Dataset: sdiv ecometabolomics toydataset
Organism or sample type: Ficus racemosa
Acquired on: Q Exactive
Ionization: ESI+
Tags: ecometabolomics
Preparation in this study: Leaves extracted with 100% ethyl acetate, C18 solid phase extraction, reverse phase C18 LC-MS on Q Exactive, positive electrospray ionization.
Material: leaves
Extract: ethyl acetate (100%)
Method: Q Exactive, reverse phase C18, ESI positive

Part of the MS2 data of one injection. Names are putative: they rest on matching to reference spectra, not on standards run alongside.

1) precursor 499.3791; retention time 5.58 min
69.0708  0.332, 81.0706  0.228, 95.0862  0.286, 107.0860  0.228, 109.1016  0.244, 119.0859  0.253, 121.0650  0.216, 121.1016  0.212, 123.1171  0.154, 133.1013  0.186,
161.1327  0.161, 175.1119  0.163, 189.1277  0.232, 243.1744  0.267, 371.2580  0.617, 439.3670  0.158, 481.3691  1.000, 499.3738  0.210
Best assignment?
Ion formula C32H51O4+; adduct and structure open. (p = 1.00).
Peaks:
m/z 481.3691 C32H49O3+
m/z 243.1744 C17H23O+
m/z 189.1277 C13H17O+
m/z 175.1119 C12H15O+
m/z 161.1327 C12H17+
m/z 123.1171 C9H15+
m/z 121.0650 C8H9O+
m/z 119.0859 C9H11+
m/z 109.1016 C8H13+
m/z 107.0860 C8H11+
m/z 95.0862 C7H11+
m/z 81.0706 C6H9+
m/z 69.0708 C5H9+

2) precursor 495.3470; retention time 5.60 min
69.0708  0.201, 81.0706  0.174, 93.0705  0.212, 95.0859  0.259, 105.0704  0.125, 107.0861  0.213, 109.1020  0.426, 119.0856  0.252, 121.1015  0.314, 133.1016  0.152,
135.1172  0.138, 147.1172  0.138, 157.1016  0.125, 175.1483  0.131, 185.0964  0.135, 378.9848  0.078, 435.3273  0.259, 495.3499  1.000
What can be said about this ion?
Level 3: related to the [M+H-H2O]+ ion of enoxolone, CC1(C(=O)O)CCC2(C)CCC3(C)C(=CC(=O)C4C5(C)CCC(O)C(C)(C)C5CCC43C)C2C1, with +C2H2O (+42.0106 Da). That gives C32H47O4+. Probably an acetyl group added; the site is not known. The formula is firmer than the structure.
Peaks:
m/z 495.3499 precursor
m/z 435.3273 C30H43O2+
m/z 185.0964 C13H13O+
m/z 175.1483 C13H19+
m/z 157.1016 C12H13+
m/z 147.1172 C11H15+
m/z 135.1172 C10H15+
m/z 119.0856 C9H11+
m/z 109.1020 C8H13+
m/z 107.0861 C8H11+
m/z 105.0704 C8H9+
m/z 95.0859 C7H11+
m/z 93.0705 C7H9+
m/z 81.0706 C6H9+
m/z 69.0708 C5H9+

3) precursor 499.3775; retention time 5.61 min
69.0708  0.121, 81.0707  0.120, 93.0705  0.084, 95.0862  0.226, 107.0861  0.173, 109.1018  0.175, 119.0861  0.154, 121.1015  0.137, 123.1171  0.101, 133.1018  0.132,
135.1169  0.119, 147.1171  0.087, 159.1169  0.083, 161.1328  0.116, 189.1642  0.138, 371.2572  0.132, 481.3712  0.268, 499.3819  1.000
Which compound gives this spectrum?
Ion formula C32H51O4+; adduct and structure open. Likely class: Prenol lipids. (p = 1.00).
Peaks:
m/z 499.3819 precursor
m/z 481.3712 C32H49O3+
m/z 189.1642 C14H21+
m/z 161.1328 C12H17+
m/z 159.1169 C12H15+
m/z 147.1171 C11H15+
m/z 135.1169 C10H15+
m/z 123.1171 C9H15+
m/z 119.0861 C9H11+
m/z 109.1018 C8H13+
m/z 107.0861 C8H11+
m/z 95.0862 C7H11+
m/z 93.0705 C7H9+
m/z 81.0707 C6H9+
m/z 69.0708 C5H9+

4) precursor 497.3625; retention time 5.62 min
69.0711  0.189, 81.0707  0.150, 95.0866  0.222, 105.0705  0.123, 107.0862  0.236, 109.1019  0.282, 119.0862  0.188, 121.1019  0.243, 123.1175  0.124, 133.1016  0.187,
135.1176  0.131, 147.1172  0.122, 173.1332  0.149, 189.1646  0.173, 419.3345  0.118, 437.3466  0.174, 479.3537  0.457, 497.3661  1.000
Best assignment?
Ion formula C32H49O4+; adduct and structure open. (p = 0.95).
Peaks:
m/z 497.3661 precursor
m/z 479.3537 C32H47O3+
m/z 189.1646 C14H21+
m/z 173.1332 C13H17+
m/z 147.1172 C11H15+
m/z 135.1176 C10H15+
m/z 123.1175 C9H15+
m/z 119.0862 C9H11+
m/z 109.1019 C8H13+
m/z 107.0862 C8H11+
m/z 105.0705 C8H9+
m/z 95.0866 C7H11+
m/z 81.0707 C6H9+
m/z 69.0711 C5H9+

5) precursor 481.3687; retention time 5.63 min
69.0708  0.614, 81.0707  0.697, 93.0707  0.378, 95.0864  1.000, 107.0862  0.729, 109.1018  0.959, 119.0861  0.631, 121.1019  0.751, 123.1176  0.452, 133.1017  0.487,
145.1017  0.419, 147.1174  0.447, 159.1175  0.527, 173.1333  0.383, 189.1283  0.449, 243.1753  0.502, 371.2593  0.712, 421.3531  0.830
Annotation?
Ion formula C32H49O3+; adduct and structure open. Likely class: Prenol lipids. (p = 1.00).
Peaks:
m/z 371.2593 C24H35O3+
m/z 243.1753 C17H23O+
m/z 189.1283 C13H17O+
m/z 173.1333 C13H17+
m/z 159.1175 C12H15+
m/z 147.1174 C11H15+
m/z 145.1017 C11H13+
m/z 123.1176 C9H15+
m/z 119.0861 C9H11+
m/z 109.1018 C8H13+
m/z 107.0862 C8H11+
m/z 95.0864 C7H11+
m/z 93.0707 C7H9+
m/z 81.0707 C6H9+
m/z 69.0708 C5H9+

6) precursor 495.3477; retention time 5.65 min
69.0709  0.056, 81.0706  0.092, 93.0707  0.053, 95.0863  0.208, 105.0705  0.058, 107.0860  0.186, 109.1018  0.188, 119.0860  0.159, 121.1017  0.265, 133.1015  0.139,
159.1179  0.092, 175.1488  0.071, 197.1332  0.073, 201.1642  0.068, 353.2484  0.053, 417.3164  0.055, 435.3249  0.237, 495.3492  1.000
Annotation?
Ion formula C32H47O4+; adduct and structure open. (p = 1.00).
Peaks:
m/z 495.3492 precursor
m/z 417.3164 C30H41O+
m/z 353.2484 C24H33O2+
m/z 201.1642 C15H21+
m/z 197.1332 C15H17+
m/z 175.1488 C13H19+
m/z 159.1179 C12H15+
m/z 119.0860 C9H11+
m/z 109.1018 C8H13+
m/z 107.0860 C8H11+
m/z 105.0705 C8H9+
m/z 95.0863 C7H11+
m/z 93.0707 C7H9+
m/z 81.0706 C6H9+
m/z 69.0709 C5H9+

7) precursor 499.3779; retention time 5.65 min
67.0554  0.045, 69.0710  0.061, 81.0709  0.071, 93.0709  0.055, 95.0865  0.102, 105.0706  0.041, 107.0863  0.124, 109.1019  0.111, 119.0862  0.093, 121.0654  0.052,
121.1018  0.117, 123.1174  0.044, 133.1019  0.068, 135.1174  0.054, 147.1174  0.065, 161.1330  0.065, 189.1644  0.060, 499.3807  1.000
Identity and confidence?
Ion formula C32H51O4+; adduct and structure open. Likely class: Prenol lipids. (p = 1.00).
Peaks:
m/z 499.3807 precursor
m/z 189.1644 C14H21+
m/z 161.1330 C12H17+
m/z 147.1174 C11H15+
m/z 135.1174 C10H15+
m/z 123.1174 C9H15+
m/z 121.0654 C8H9O+
m/z 119.0862 C9H11+
m/z 109.1019 C8H13+
m/z 107.0863 C8H11+
m/z 105.0706 C8H9+
m/z 95.0865 C7H11+
m/z 93.0709 C7H9+
m/z 81.0709 C6H9+
m/z 69.0710 C5H9+
m/z 67.0554 C5H7+

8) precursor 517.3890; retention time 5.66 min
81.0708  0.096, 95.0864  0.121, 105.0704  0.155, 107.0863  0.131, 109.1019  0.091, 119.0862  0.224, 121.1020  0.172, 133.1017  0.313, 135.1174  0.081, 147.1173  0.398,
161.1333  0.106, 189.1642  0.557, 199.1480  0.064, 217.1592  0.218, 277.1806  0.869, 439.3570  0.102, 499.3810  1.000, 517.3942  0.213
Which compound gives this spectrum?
C32H53O5+; most likely C32H52O5 as [M+H]+. No structure assigned. (p = 0.99).
Peaks:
m/z 517.3942 precursor
m/z 499.3810 C32H51O4+
m/z 277.1806 C17H25O3+
m/z 217.1592 C15H21O+
m/z 189.1642 C14H21+
m/z 161.1333 C12H17+
m/z 147.1173 C11H15+
m/z 135.1174 C10H15+
m/z 119.0862 C9H11+
m/z 109.1019 C8H13+
m/z 107.0863 C8H11+
m/z 105.0704 C8H9+
m/z 95.0864 C7H11+
m/z 81.0708 C6H9+

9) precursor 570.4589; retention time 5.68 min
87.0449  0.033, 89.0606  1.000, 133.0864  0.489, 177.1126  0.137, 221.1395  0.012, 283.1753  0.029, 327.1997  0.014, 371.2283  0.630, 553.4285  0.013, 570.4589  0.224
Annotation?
C29H64NO9+; most likely C29H60O9 as [M+NH4]+. No structure assigned. (p = 0.96).
Chance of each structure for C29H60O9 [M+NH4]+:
CCCCCCCCCCCC(C)OCCOCCOCCOCCOCCOCCOCCOCCO 0.26
CCCCCCCCCCCCCOCCOCCOCCOCCOCCOCCOCCOCCO 0.14
CCCCCCCCCCC(CC)OCCOCCOCCOCCOCCOCCOCCOCCO (in silico) 0.04
CCCCCCC(CCCCCC)OCCOCCOCCOCCOCCOCCOCCOCCO (in silico) 0.03
something else 0.53
Peaks:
m/z 570.4589 precursor
m/z 371.2283 C16H35O9+
m/z 177.1126 C8H17O4+
m/z 89.0606 C4H9O2+

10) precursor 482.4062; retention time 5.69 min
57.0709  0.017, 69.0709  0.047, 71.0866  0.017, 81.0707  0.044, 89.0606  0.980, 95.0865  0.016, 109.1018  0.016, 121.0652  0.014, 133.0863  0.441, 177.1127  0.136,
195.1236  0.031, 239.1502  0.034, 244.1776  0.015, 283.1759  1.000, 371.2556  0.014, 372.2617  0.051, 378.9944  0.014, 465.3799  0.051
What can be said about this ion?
C25H56NO7+; most likely C25H52O7 as [M+NH4]+. No structure assigned. Likely class: Organooxygen compounds. (p = 0.91).
Chance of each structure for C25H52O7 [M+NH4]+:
CCCCCCCCCCCCCOCCOCCOCCOCCOCCOCCO 0.28
CCCCCCCCCCCC(C)OCCOCCOCCOCCOCCOCCO (in silico) 0.06
something else 0.66
Peaks:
m/z 465.3799 C25H53O7+
m/z 283.1759 C12H27O7+
m/z 81.0707 C6H9+
m/z 69.0709 C5H9+

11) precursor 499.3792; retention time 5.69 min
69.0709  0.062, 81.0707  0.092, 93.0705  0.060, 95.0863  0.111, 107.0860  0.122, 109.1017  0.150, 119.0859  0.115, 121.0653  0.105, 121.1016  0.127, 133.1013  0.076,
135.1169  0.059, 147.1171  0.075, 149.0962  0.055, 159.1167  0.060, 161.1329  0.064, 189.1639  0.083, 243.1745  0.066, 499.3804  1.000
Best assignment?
Ion formula C32H51O4+; adduct and structure open. Likely class: Prenol lipids. (p = 1.00).
Peaks:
m/z 499.3804 precursor
m/z 243.1745 C17H23O+
m/z 189.1639 C14H21+
m/z 161.1329 C12H17+
m/z 159.1167 C12H15+
m/z 149.0962 C10H13O+
m/z 147.1171 C11H15+
m/z 135.1169 C10H15+
m/z 121.0653 C8H9O+
m/z 119.0859 C9H11+
m/z 109.1017 C8H13+
m/z 107.0860 C8H11+
m/z 95.0863 C7H11+
m/z 93.0705 C7H9+
m/z 81.0707 C6H9+
m/z 69.0709 C5H9+

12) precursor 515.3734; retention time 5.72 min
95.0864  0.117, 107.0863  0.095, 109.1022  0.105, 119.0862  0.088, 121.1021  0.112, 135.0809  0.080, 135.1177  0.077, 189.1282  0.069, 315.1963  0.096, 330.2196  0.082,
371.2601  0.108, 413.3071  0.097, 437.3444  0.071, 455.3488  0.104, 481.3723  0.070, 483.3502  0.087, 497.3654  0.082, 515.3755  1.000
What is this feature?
Ion formula C32H51O5+; adduct and structure open. Likely class: Prenol lipids. (p = 1.00).
Peaks:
m/z 515.3755 precursor
m/z 497.3654 C32H49O4+
m/z 483.3502 C31H47O4+
m/z 437.3444 C30H45O2+
m/z 413.3071 C27H41O3+
m/z 371.2601 C24H35O3+
m/z 330.2196 C21H30O3+•
m/z 315.1963 C20H27O3+
m/z 189.1282 C13H17O+
m/z 135.1177 C10H15+
m/z 135.0809 C9H11O+
m/z 119.0862 C9H11+
m/z 109.1022 C8H13+
m/z 107.0863 C8H11+
m/z 95.0864 C7H11+

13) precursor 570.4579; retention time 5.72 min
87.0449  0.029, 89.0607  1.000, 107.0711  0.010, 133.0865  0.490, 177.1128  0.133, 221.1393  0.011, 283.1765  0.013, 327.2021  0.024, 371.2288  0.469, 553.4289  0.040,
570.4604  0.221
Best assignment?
C29H64NO9+; most likely C29H60O9 as [M+NH4]+. No structure assigned. Likely class: Organooxygen compounds. (p = 0.96).
Chance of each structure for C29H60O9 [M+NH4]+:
CCCCCCCCCCCC(C)OCCOCCOCCOCCOCCOCCOCCOCCO 0.26
CCCCCCCCCCCCCOCCOCCOCCOCCOCCOCCOCCOCCO 0.14
CCCCCCCCCCC(CC)OCCOCCOCCOCCOCCOCCOCCOCCO (in silico) 0.04
CCCCCCC(CCCCCC)OCCOCCOCCOCCOCCOCCOCCOCCO (in silico) 0.03
something else 0.53
Peaks:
m/z 570.4604 precursor
m/z 371.2288 C16H35O9+
m/z 177.1128 C8H17O4+
m/z 89.0607 C4H9O2+

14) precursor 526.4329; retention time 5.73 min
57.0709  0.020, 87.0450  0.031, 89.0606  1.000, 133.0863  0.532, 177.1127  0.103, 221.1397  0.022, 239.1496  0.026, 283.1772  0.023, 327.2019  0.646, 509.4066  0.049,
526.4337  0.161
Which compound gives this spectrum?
C27H60NO8+; most likely C27H56O8 as [M+NH4]+. No structure assigned. Likely class: Organooxygen compounds. (p = 0.99).
Chance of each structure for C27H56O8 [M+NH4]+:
CCCCCCCCCCCCCOCCOCCOCCOCCOCCOCCOCCO 0.19
CCCCCCCCCCCC(C)OCCOCCOCCOCCOCCOCCOCCO (in silico) 0.10
something else 0.71
Peaks:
m/z 526.4337 precursor
m/z 509.4066 C27H57O8+
m/z 327.2019 C14H31O8+

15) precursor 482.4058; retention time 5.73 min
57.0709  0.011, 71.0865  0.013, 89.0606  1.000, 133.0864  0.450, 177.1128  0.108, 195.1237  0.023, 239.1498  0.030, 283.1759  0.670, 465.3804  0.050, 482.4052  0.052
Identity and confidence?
C25H56NO7+; most likely C25H52O7 as [M+NH4]+. No structure assigned. Likely class: Organooxygen compounds. (p = 0.93).
Chance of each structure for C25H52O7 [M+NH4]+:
CCCCCCCCCCCCCOCCOCCOCCOCCOCCOCCO 0.28
CCCCCCCCCCCC(C)OCCOCCOCCOCCOCCOCCO (in silico) 0.06
something else 0.66
Peaks:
m/z 482.4052 precursor
m/z 465.3804 C25H53O7+
m/z 283.1759 C12H27O7+

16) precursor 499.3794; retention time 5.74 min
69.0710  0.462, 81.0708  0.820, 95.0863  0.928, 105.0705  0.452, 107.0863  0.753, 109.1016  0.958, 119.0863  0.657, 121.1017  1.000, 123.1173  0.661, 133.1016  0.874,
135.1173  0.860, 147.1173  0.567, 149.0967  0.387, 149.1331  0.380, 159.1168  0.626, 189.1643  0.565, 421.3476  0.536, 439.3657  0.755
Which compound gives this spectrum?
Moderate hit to 2a-Acetoxy-3,22-stictandione, CC(=O)OC1CC2(C)C(CCC3(C)C2CCC2C4(C)CCC(C)(C)C(=O)C4CCC23C)C(C)(C)C1=O; C32H50O4 as [M+H]+. The formula is firmer than the structure.
Peaks:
m/z 421.3476 C30H45O+
m/z 189.1643 C14H21+
m/z 159.1168 C12H15+
m/z 149.1331 C11H17+
m/z 149.0967 C10H13O+
m/z 147.1173 C11H15+
m/z 135.1173 C10H15+
m/z 123.1173 C9H15+
m/z 119.0863 C9H11+
m/z 109.1016 C8H13+
m/z 107.0863 C8H11+
m/z 105.0705 C8H9+
m/z 95.0863 C7H11+
m/z 81.0708 C6H9+
m/z 69.0710 C5H9+

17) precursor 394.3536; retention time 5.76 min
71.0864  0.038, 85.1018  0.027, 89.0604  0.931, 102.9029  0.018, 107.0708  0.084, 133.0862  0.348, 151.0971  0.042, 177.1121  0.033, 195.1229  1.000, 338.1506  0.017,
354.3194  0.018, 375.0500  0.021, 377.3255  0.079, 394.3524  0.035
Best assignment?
C21H48NO5+; most likely C21H44O5 as [M+NH4]+. No structure assigned. (p = 0.98).
Chance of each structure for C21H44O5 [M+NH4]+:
2-[2-[2-(2-tridecoxyethoxy)ethoxy]ethoxy]ethanol, CCCCCCCCCCCCCOCCOCCOCCOCCO 0.09
2-[2-[2-(2-tridecan-7-yloxyethoxy)ethoxy]ethoxy]ethanol, CCCCCCC(CCCCCC)OCCOCCOCCOCCO 0.06
CCCCCCCCCCCC(C)OCCOCCOCCOCCO (in silico) 0.04
something else 0.81
Peaks:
m/z 394.3524 precursor
m/z 195.1229 C8H19O5+
m/z 151.0971 C6H15O4+
m/z 107.0708 C4H11O3+

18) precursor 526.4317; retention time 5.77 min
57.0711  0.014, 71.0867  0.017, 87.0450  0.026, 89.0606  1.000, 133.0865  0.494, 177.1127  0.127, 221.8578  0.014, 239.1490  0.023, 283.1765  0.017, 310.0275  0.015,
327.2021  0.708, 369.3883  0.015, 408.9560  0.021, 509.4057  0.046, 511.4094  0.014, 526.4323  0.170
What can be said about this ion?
C27H60NO8+; most likely C27H56O8 as [M+NH4]+. No structure assigned. (p = 0.98).
Chance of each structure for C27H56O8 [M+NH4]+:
CCCCCCCCCCCCCOCCOCCOCCOCCOCCOCCOCCO 0.19
CCCCCCCCCCCC(C)OCCOCCOCCOCCOCCOCCOCCO (in silico) 0.10
something else 0.71
Peaks:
m/z 526.4323 precursor
m/z 509.4057 C27H57O8+
m/z 327.2021 C14H31O8+

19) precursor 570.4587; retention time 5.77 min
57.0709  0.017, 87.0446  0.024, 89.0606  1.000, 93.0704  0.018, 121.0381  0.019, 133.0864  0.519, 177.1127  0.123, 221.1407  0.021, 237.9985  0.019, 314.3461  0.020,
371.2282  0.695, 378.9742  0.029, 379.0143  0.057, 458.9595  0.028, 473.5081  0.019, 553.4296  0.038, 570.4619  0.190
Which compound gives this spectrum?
C29H64NO9+; most likely C29H60O9 as [M+NH4]+. No structure assigned. Likely class: Organooxygen compounds. (p = 0.94).
Chance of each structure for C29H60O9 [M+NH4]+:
CCCCCCCCCCCC(C)OCCOCCOCCOCCOCCOCCOCCOCCO 0.26
CCCCCCCCCCCCCOCCOCCOCCOCCOCCOCCOCCOCCO 0.14
CCCCCCCCCCC(CC)OCCOCCOCCOCCOCCOCCOCCOCCO (in silico) 0.04
CCCCCCC(CCCCCC)OCCOCCOCCOCCOCCOCCOCCOCCO (in silico) 0.03
something else 0.53
Peaks:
m/z 570.4619 precursor
m/z 371.2282 C16H35O9+
m/z 177.1127 C8H17O4+
m/z 89.0606 C4H9O2+

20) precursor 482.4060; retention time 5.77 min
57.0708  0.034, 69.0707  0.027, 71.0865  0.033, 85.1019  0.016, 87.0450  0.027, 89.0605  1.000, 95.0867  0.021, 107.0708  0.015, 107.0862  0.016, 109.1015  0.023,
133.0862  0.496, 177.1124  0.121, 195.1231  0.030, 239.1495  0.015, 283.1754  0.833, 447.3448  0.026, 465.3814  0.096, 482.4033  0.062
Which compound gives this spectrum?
C25H56NO7+; most likely C25H52O7 as [M+NH4]+. No structure assigned. Likely class: Organooxygen compounds. (p = 0.91).
Chance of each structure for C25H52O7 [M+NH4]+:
CCCCCCCCCCCCCOCCOCCOCCOCCOCCOCCO 0.28
CCCCCCCCCCCC(C)OCCOCCOCCOCCOCCOCCO (in silico) 0.06
something else 0.66
Peaks:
m/z 482.4033 precursor
m/z 465.3814 C25H53O7+
m/z 283.1754 C12H27O7+

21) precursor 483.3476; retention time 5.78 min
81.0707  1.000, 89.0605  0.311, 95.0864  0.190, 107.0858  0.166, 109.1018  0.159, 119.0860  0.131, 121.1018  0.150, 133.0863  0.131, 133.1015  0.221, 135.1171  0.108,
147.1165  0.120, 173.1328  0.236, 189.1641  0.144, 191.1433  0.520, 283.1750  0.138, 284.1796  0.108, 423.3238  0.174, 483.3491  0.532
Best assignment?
C31H46O4, [M+H]+: COC(=O)C1(C)CCC2(C)CCC3(C)C(=CC(=O)C4C5(C)CCC(=O)C(C)(C)C5CCC43C)C2C1 or an isomer (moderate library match). The spectrum does not separate it from COC(=O)C1(C)CCC2(C)CCC3(C)C(=C2C1)CC(=O)C1C2(C)CCC(=O)C(C)(C)C2CCC13C. (Lipids and lipid-like molecules / Prenol lipids).
Peaks:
m/z 483.3491 precursor
m/z 189.1641 C14H21+
m/z 173.1328 C13H17+
m/z 147.1165 C11H15+
m/z 135.1171 C10H15+
m/z 119.0860 C9H11+
m/z 109.1018 C8H13+
m/z 107.0858 C8H11+
m/z 95.0864 C7H11+
m/z 81.0707 C6H9+

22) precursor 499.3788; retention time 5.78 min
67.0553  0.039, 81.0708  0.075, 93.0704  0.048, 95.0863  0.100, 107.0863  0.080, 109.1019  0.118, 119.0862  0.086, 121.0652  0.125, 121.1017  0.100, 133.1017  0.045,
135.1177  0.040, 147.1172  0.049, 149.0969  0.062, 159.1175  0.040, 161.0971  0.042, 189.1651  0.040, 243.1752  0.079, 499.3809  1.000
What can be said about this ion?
Ion formula C32H51O4+; adduct and structure open. (p = 1.00).
Peaks:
m/z 499.3809 precursor
m/z 243.1752 C17H23O+
m/z 189.1651 C14H21+
m/z 161.0971 C11H13O+
m/z 159.1175 C12H15+
m/z 149.0969 C10H13O+
m/z 147.1172 C11H15+
m/z 135.1177 C10H15+
m/z 121.0652 C8H9O+
m/z 119.0862 C9H11+
m/z 109.1019 C8H13+
m/z 107.0863 C8H11+
m/z 95.0863 C7H11+
m/z 93.0704 C7H9+
m/z 81.0708 C6H9+
m/z 67.0553 C5H7+

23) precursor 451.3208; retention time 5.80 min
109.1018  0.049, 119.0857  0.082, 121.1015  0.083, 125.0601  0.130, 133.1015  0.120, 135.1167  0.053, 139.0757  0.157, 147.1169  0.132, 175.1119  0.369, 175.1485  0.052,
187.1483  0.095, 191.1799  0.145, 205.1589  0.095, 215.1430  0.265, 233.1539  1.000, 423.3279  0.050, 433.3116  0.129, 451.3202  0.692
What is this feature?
Ion formula C30H43O3+; adduct and structure open. Possibly formed in the source. (p = 0.99).
Peaks:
m/z 451.3202 precursor
m/z 433.3116 C30H41O2+
m/z 423.3279 C29H43O2+
m/z 233.1539 C15H21O2+
m/z 215.1430 C15H19O+
m/z 205.1589 C14H21O+
m/z 191.1799 C14H23+
m/z 187.1483 C14H19+
m/z 175.1485 C13H19+
m/z 175.1119 C12H15O+
m/z 147.1169 C11H15+
m/z 139.0757 C8H11O2+
m/z 135.1167 C10H15+
m/z 125.0601 C7H9O2+
m/z 119.0857 C9H11+
m/z 109.1018 C8H13+

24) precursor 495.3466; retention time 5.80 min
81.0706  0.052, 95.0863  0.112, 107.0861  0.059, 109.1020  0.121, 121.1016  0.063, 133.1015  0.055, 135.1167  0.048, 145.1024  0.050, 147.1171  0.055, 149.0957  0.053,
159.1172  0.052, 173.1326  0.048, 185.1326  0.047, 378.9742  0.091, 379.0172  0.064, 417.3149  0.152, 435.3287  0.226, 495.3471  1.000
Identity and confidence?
Ion formula C32H47O4+; adduct and structure open. (p = 1.00).
Peaks:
m/z 495.3471 precursor
m/z 435.3287 C30H43O2+
m/z 185.1326 C14H17+
m/z 173.1326 C13H17+
m/z 159.1172 C12H15+
m/z 147.1171 C11H15+
m/z 145.1024 C11H13+
m/z 135.1167 C10H15+
m/z 109.1020 C8H13+
m/z 107.0861 C8H11+
m/z 95.0863 C7H11+
m/z 81.0706 C6H9+

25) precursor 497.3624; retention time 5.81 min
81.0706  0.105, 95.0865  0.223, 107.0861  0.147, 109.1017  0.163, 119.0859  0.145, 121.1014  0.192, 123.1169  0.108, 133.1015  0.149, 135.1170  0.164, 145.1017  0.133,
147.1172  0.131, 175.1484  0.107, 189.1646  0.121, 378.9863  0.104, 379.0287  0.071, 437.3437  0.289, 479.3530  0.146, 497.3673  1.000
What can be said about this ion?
Ion formula C32H49O4+; adduct and structure open. (p = 1.00).
Peaks:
m/z 497.3673 precursor
m/z 479.3530 C32H47O3+
m/z 437.3437 C30H45O2+
m/z 189.1646 C14H21+
m/z 175.1484 C13H19+
m/z 147.1172 C11H15+
m/z 145.1017 C11H13+
m/z 135.1170 C10H15+
m/z 123.1169 C9H15+
m/z 119.0859 C9H11+
m/z 109.1017 C8H13+
m/z 107.0861 C8H11+
m/z 95.0865 C7H11+
m/z 81.0706 C6H9+

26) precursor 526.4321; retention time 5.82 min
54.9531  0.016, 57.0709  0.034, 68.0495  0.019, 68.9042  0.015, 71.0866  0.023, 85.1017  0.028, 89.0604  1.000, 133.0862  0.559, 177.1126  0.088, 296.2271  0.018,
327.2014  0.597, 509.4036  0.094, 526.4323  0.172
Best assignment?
C27H60NO8+; most likely C27H56O8 as [M+NH4]+. No structure assigned. Likely class: Organooxygen compounds. (p = 0.98).
Chance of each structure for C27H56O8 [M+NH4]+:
CCCCCCCCCCCCCOCCOCCOCCOCCOCCOCCOCCO 0.19
CCCCCCCCCCCC(C)OCCOCCOCCOCCOCCOCCOCCO (in silico) 0.10
something else 0.71

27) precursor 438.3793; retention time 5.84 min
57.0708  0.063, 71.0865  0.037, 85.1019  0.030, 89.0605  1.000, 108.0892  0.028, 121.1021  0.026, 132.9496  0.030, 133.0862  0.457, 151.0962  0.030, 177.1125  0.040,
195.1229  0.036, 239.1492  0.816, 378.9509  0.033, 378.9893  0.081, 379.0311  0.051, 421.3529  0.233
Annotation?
C23H52NO6+; most likely C23H48O6 as [M+NH4]+. No structure assigned. (p = 0.96).
Chance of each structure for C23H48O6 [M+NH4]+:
2-[2-[2-[2-(2-tridecoxyethoxy)ethoxy]ethoxy]ethoxy]ethanol, CCCCCCCCCCCCCOCCOCCOCCOCCOCCO 0.30
something else 0.70
Peaks:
m/z 421.3529 C23H49O6+
m/z 239.1492 C10H23O6+
m/z 57.0708 C4H9+

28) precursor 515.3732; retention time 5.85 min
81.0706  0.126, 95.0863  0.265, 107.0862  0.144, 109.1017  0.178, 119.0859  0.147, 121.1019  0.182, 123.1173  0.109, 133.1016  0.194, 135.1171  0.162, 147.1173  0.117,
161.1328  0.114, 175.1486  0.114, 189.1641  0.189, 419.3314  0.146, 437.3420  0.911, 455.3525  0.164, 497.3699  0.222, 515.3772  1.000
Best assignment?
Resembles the [M+H]+ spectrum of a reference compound (CC(=O)OC(C)(C)C1CCC(C)(C2CCC3(C)C2CCC2C4(C)CCC(=O)C(C)(C)C4CCC23C)O1, m/z 501.3938); the precursor differs by +O -H2. So [M+H]+ of C32H50O5. The scaffold is a hypothesis.
Peaks:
m/z 515.3772 precursor
m/z 455.3525 C30H47O3+
m/z 437.3420 C30H45O2+
m/z 189.1641 C14H21+
m/z 175.1486 C13H19+
m/z 161.1328 C12H17+
m/z 147.1173 C11H15+
m/z 135.1171 C10H15+
m/z 123.1173 C9H15+
m/z 119.0859 C9H11+
m/z 109.1017 C8H13+
m/z 107.0862 C8H11+
m/z 95.0863 C7H11+
m/z 81.0706 C6H9+

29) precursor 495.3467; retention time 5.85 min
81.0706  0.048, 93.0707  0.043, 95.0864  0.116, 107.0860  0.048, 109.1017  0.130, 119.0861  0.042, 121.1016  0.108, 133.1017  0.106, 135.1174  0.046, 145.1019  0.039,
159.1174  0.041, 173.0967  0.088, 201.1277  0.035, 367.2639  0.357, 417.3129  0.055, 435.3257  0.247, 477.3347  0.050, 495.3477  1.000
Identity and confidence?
Ion formula C32H47O4+; adduct and structure open. (p = 1.00).
Peaks:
m/z 495.3477 precursor
m/z 367.2639 C25H35O2+
m/z 201.1277 C14H17O+
m/z 173.0967 C12H13O+
m/z 159.1174 C12H15+
m/z 145.1019 C11H13+
m/z 135.1174 C10H15+
m/z 119.0861 C9H11+
m/z 109.1017 C8H13+
m/z 107.0860 C8H11+
m/z 95.0864 C7H11+
m/z 93.0707 C7H9+
m/z 81.0706 C6H9+
